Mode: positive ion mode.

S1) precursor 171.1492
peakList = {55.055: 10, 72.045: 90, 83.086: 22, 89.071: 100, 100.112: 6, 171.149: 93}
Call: Ion C9H19N2O+, likely [M+H]+ of C9H18N2O; structure open. Retention 338 s.
Chance of each structure for C9H18N2O [M+H]+: 0.28 3-Cyclohexyl-1,1-dimethylurea, CN(C)C(=O)NC1CCCCC1; 0.72 something else
Annotated peaks: 55.055 = C4H7+; 72.045 = C3H6NO+; 83.086 = C6H11+; 89.071 = C3H9N2O+; 100.112 = C6H14N+; 171.149 = precursor

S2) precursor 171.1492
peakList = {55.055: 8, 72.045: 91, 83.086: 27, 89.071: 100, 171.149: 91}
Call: Ion C9H19N2O+, likely [M+H]+ of C9H18N2O; structure open. Retention 327 s.
Chance of each structure for C9H18N2O [M+H]+: 0.28 3-Cyclohexyl-1,1-dimethylurea, CN(C)C(=O)NC1CCCCC1; 0.72 something else
Annotated peaks: 55.055 = C4H7+; 72.045 = C3H6NO+; 83.086 = C6H11+; 89.071 = C3H9N2O+; 171.149 = precursor

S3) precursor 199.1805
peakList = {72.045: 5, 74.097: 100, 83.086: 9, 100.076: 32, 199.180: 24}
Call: Ion C11H23N2O+, likely [M+H]+ of C11H22N2O; structure open. Class: Organic carbonic acids and derivatives. Retention 326 s.
Chance of each structure for C11H22N2O [M+H]+: 0.20 3-cyclohexyl-1,1-diethylurea, CCN(CC)C(=O)NC1CCCCC1; 0.80 something else
Annotated peaks: 72.045 = C3H6NO+; 74.097 = C4H12N+; 83.086 = C6H11+; 100.076 = C5H10NO+; 199.180 = precursor

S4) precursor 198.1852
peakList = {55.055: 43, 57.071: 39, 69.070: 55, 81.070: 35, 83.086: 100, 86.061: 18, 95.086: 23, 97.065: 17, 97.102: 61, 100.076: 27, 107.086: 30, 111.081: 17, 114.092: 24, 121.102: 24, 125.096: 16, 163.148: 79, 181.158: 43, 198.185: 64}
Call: The ion is C12H24NO+. Class: Fatty Acyls. Retention 348 s.
Chance of each structure for C12H25NO2 [M+H-H2O]+: 0.07 3-hydroxydodecanamide, CCCCCCCCCC(O)CC(N)=O; 0.03 CCCCCCC(O)CCCCC(N)=O (in silico); 0.90 something else
Annotated peaks: 55.055 = C4H7+; 57.071 = C4H9+; 69.070 = C5H9+; 81.070 = C6H9+; 83.086 = C6H11+; 86.061 = C4H8NO+; 95.086 = C7H11+; 97.065 = C6H9O+; 97.102 = C7H13+; 100.076 = C5H10NO+; 107.086 = C8H11+; 111.081 = C7H11O+; 114.092 = C6H12NO+; 121.102 = C9H13+; 125.096 = C8H13O+; 163.148 = C12H19+; 198.185 = precursor

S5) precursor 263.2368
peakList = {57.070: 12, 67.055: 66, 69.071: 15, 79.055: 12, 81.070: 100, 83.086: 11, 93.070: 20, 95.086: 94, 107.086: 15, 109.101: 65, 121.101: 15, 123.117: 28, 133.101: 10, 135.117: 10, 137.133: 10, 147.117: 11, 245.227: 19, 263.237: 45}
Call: The ion is C18H31O+. Class: Fatty Acyls. Retention 347 s.
Annotated peaks: 57.070 = C4H9+; 67.055 = C5H7+; 69.071 = C5H9+; 79.055 = C6H7+; 81.070 = C6H9+; 83.086 = C6H11+; 93.070 = C7H9+; 95.086 = C7H11+; 107.086 = C8H11+; 109.101 = C8H13+; 121.101 = C9H13+; 123.117 = C9H15+; 133.101 = C10H13+; 135.117 = C10H15+; 137.133 = C10H17+; 147.117 = C11H15+; 245.227 = C18H29+; 263.237 = precursor

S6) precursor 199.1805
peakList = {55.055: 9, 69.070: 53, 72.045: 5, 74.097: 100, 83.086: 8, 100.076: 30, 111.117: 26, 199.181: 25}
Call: Ion C11H23N2O+, likely [M+H]+ of C11H22N2O; structure open. Class: Organic carbonic acids and derivatives. Retention 347 s.
Chance of each structure for C11H22N2O [M+H]+: 0.32 3-cyclohexyl-1,1-diethylurea, CCN(CC)C(=O)NC1CCCCC1; 0.68 something else
Annotated peaks: 55.055 = C4H7+; 69.070 = C5H9+; 72.045 = C3H6NO+; 74.097 = C4H12N+; 83.086 = C6H11+; 100.076 = C5H10NO+; 111.117 = C8H15+; 199.181 = precursor

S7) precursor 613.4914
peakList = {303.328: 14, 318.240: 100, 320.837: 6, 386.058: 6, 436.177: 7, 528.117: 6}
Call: Unknown. Retention 325 s.

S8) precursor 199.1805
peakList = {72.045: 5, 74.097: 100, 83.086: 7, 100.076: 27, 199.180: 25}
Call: Ion C11H23N2O+, likely [M+H]+ of C11H22N2O; structure open. Class: Organic carbonic acids and derivatives. Retention 338 s.
Chance of each structure for C11H22N2O [M+H]+: 0.20 3-cyclohexyl-1,1-diethylurea, CCN(CC)C(=O)NC1CCCCC1; 0.80 something else
Annotated peaks: 72.045 = C3H6NO+; 74.097 = C4H12N+; 83.086 = C6H11+; 100.076 = C5H10NO+; 199.180 = precursor

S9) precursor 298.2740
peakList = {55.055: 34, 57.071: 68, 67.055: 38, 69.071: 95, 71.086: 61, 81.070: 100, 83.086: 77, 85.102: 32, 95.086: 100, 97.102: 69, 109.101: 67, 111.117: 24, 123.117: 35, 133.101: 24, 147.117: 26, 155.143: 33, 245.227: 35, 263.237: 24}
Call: The ion is C18H36NO2+. Retention 336 s.
Annotated peaks: 55.055 = C4H7+; 57.071 = C4H9+; 67.055 = C5H7+; 69.071 = C5H9+; 71.086 = C5H11+; 81.070 = C6H9+; 83.086 = C6H11+; 85.102 = C6H13+; 95.086 = C7H11+; 97.102 = C7H13+; 109.101 = C8H13+; 111.117 = C8H15+; 123.117 = C9H15+; 133.101 = C10H13+; 147.117 = C11H15+; 155.143 = C10H19O+; 245.227 = C18H29+; 263.237 = C18H31O+

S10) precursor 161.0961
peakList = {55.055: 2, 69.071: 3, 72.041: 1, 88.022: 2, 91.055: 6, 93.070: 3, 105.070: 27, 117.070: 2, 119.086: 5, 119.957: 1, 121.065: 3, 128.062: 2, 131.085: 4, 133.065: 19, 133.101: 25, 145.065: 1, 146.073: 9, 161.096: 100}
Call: The ion is C11H13O+. Retention 331 s.
Annotated peaks: 55.055 = C4H7+; 69.071 = C5H9+; 91.055 = C7H7+; 93.070 = C7H9+; 105.070 = C8H9+; 117.070 = C9H9+; 119.086 = C9H11+; 121.065 = C8H9O+; 131.085 = C10H11+; 133.065 = C9H9O+; 133.101 = C10H13+; 145.065 = C10H9O+; 146.073 = C10H10O+•; 161.096 = precursor

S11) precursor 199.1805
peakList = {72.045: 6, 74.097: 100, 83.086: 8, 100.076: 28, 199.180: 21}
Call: Ion C11H23N2O+, likely [M+H]+ of C11H22N2O; structure open. Class: Organic carbonic acids and derivatives. Retention 332 s.
Chance of each structure for C11H22N2O [M+H]+: 0.20 3-cyclohexyl-1,1-diethylurea, CCN(CC)C(=O)NC1CCCCC1; 0.80 something else
Annotated peaks: 72.045 = C3H6NO+; 74.097 = C4H12N+; 83.086 = C6H11+; 100.076 = C5H10NO+; 199.180 = precursor

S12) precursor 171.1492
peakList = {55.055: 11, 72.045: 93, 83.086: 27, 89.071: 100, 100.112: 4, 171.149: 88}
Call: Ion C9H19N2O+, likely [M+H]+ of C9H18N2O; structure open. Retention 333 s.
Chance of each structure for C9H18N2O [M+H]+: 0.28 3-Cyclohexyl-1,1-dimethylurea, CN(C)C(=O)NC1CCCCC1; 0.72 something else
Annotated peaks: 55.055 = C4H7+; 72.045 = C3H6NO+; 83.086 = C6H11+; 89.071 = C3H9N2O+; 100.112 = C6H14N+; 171.149 = precursor

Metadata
Source: Escherichia coli
MS platform: Q Exactive HF
Genotype: wild type
Treatment: incubated with E. coli CutA
Extract: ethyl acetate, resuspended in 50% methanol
Material: cell extract
Strain: BW25113
Study: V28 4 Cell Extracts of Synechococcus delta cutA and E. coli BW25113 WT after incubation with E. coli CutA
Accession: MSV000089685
